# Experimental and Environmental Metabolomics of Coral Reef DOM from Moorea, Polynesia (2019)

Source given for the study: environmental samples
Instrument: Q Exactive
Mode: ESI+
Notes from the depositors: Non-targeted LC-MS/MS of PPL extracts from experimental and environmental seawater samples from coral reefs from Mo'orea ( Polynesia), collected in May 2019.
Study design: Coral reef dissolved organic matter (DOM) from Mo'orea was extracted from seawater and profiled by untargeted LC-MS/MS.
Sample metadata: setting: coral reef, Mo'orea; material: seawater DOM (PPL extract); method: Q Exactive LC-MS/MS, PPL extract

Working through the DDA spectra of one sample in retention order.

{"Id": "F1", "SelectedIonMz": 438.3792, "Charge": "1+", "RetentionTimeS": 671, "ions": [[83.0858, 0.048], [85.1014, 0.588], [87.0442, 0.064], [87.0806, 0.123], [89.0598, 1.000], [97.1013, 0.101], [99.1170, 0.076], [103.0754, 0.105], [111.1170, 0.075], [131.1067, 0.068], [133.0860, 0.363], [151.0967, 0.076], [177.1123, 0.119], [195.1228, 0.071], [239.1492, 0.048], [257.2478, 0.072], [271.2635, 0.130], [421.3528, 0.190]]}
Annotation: C23H52NO6+; most likely C23H48O6 as [M+NH4]+. No structure assigned. Likely class: Organooxygen compounds. Confidence 0.95.
Candidates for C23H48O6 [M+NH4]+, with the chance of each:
- 30% 2-[2-[2-[2-(2-tridecoxyethoxy)ethoxy]ethoxy]ethoxy]ethanol, CCCCCCCCCCCCCOCCOCCOCCOCCOCCO
- 70% not listed

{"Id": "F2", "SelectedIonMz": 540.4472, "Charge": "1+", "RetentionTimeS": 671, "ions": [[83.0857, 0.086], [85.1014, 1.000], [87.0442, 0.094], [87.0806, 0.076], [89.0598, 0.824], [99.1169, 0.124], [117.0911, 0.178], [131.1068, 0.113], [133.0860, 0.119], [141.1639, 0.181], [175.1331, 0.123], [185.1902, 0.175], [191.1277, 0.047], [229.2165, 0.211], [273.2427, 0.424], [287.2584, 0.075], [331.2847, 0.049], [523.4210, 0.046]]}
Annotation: C28H62NO8+; most likely C28H58O8 as [M+NH4]+. No structure assigned. Likely class: Organooxygen compounds. Confidence 0.97.

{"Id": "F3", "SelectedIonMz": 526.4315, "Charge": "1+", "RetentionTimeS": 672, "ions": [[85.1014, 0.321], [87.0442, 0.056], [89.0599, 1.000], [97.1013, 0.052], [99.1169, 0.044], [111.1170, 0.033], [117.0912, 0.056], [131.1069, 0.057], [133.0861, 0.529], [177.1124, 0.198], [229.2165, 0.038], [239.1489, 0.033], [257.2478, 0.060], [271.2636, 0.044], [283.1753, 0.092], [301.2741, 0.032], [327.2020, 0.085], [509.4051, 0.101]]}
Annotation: C27H60NO8+; most likely C27H56O8 as [M+NH4]+. No structure assigned. Confidence 0.94.
Candidates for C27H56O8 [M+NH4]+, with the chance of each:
- 19% CCCCCCCCCCCCCOCCOCCOCCOCCOCCOCCOCCO
- 10% CCCCCCCCCCCC(C)OCCOCCOCCOCCOCCOCCOCCO (in silico)
- 71% not listed

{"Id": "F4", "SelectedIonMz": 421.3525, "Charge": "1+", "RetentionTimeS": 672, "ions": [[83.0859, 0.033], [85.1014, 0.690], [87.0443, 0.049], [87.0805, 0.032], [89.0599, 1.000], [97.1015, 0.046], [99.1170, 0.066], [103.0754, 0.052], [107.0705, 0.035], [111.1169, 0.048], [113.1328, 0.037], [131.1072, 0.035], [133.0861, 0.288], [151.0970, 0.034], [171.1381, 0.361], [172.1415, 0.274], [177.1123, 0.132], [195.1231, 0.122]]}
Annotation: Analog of Laureth-5 (CCCCCCCCCCCCOCCOCCOCCOCCOCCO); mass difference +14.0157, +CH2. Ion C23H49O6+, neutral C23H48O6. The scaffold is a hypothesis. Possibly an in-source product of F1.

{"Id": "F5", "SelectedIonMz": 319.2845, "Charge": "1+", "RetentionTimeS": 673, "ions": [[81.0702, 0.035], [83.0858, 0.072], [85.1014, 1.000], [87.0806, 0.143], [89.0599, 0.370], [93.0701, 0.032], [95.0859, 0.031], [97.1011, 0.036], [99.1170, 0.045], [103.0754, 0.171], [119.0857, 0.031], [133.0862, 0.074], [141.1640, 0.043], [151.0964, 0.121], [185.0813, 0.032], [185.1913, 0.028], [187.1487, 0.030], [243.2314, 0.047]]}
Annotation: C18H39O4+; most likely C18H38O4 as [M+H]+. No structure assigned. Likely class: Organooxygen compounds. Confidence 0.95.
Candidates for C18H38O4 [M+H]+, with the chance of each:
- 18% Triethylene Glycol Monododecyl Ether, CCCCCCCCCCCCOCCOCCOCCO
- 4% 2-[2-[2-(3-methylundecoxy)ethoxy]ethoxy]ethanol, CCCCCCCCC(C)CCOCCOCCOCCO
- 78% not listed

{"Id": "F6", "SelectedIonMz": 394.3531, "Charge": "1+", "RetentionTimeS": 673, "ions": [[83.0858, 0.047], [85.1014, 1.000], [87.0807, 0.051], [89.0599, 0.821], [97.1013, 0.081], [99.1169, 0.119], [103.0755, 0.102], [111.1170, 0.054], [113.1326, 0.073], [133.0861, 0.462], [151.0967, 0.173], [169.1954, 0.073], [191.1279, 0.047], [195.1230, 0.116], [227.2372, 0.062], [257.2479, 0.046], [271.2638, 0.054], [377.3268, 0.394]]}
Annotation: C21H48NO5+; most likely C21H44O5 as [M+NH4]+. No structure assigned. Likely class: Organooxygen compounds. Confidence 0.98.
Candidates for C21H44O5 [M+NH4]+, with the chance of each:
- 27% 2-[2-[2-(2-tridecoxyethoxy)ethoxy]ethoxy]ethanol, CCCCCCCCCCCCCOCCOCCOCCOCCO
- 4% CCCCCCCCCCCCOCCCOCCOCCOCCO (in silico)
- 69% not listed

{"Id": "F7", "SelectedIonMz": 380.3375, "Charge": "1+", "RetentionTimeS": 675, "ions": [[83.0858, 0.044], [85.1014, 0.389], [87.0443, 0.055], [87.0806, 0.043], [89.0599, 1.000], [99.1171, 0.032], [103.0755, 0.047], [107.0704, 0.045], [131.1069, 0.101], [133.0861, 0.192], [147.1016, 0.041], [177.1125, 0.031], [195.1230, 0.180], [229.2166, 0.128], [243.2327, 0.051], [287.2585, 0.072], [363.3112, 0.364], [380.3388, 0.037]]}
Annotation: 3,6,9,12-Tetraoxatetracosan-1-ol, CCCCCCCCCCCCOCCOCCOCCOCCO or a close isomer (C20H42O5, [M+NH4]+). Likely class: Organooxygen compounds. Confidence 0.91.
Candidates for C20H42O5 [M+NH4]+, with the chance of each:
- 32% 3,6,9,12-Tetraoxatetracosan-1-ol, CCCCCCCCCCCCOCCOCCOCCOCCO
- 7% CCCCCCCCCCOCCOCCOCC(C)OCC(C)O (in silico)
- 61% not listed

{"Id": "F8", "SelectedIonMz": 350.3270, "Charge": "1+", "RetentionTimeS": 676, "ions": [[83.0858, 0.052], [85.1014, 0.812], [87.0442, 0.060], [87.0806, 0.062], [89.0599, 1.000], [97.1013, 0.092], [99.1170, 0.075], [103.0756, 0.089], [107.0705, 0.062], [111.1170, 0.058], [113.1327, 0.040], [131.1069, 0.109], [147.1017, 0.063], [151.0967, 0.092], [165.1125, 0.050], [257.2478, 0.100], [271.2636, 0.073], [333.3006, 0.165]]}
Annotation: C19H44NO4+; most likely C19H40O4 as [M+NH4]+. No structure assigned. Likely class: Organooxygen compounds. Confidence 0.96.
Candidates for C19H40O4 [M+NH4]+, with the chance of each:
- 46% 2-[2-(2-tridecoxyethoxy)ethoxy]ethanol, CCCCCCCCCCCCCOCCOCCOCCO
- 5% 2-[2-[2-(11-methyldodecoxy)ethoxy]ethoxy]ethanol, CC(C)CCCCCCCCCCOCCOCCOCCO
- 3% CCCCCCCCCCCCOCCCOCCOCCO (in silico)
- 46% not listed

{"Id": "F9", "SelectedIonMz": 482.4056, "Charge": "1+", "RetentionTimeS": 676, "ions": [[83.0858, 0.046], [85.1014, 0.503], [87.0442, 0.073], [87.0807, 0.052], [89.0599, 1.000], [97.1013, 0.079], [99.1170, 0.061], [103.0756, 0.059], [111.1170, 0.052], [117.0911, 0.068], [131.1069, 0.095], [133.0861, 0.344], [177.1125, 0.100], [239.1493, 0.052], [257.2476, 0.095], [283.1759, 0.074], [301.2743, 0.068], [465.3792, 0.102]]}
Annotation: C25H56NO7+; most likely C25H52O7 as [M+NH4]+. No structure assigned. Likely class: Organooxygen compounds. Confidence 0.96.
Candidates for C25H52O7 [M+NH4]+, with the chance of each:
- 30% CCCCCCCCCCCCCOCCOCCOCCOCCOCCOCCO
- 9% CC(C)CCCCCCCCCCOCCOCCOCCOCCOCCOCCO
- 61% not listed

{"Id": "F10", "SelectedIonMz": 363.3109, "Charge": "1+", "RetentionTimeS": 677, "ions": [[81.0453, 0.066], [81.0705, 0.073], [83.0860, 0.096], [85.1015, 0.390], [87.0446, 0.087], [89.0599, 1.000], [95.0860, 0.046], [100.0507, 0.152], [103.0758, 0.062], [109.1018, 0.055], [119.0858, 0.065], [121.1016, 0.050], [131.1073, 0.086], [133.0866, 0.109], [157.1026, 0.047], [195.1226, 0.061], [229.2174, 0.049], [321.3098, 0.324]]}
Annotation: C20H43O5+; most likely C20H42O5 as [M+H]+. No structure assigned. Confidence 0.96.
Candidates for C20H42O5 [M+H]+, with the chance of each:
- 20% 3,6,9,12-Tetraoxatetracosan-1-ol, CCCCCCCCCCCCOCCOCCOCCOCCO
- 5% 1-[2-[2-[2-(2-ethoxyethoxy)ethoxy]ethoxy]ethoxy]decane, CCCCCCCCCCOCCOCCOCCOCCOCC
- 75% not listed

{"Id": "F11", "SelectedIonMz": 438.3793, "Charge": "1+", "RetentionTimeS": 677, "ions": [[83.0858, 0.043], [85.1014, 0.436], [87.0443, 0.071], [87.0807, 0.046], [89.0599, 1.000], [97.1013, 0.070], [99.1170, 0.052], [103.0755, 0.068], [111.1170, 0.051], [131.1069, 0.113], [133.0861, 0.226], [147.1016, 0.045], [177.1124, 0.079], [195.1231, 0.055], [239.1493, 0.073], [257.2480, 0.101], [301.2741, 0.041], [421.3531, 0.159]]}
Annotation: C23H52NO6+; most likely C23H48O6 as [M+NH4]+. No structure assigned. Likely class: Organooxygen compounds. Confidence 0.95.
Candidates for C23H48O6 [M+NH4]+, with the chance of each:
- 30% 2-[2-[2-[2-(2-tridecoxyethoxy)ethoxy]ethoxy]ethoxy]ethanol, CCCCCCCCCCCCCOCCOCCOCCOCCOCCO
- 70% not listed

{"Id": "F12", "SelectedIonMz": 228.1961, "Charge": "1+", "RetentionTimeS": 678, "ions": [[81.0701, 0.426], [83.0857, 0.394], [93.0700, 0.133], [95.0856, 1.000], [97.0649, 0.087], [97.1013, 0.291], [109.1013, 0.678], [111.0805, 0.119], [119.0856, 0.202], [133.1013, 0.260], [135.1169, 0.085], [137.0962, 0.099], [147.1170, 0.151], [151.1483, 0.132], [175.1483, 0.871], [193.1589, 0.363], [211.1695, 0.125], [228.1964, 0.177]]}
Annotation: Composition C13H26NO2+; not identified further. Likely class: Fatty Acyls. Confidence 1.00.
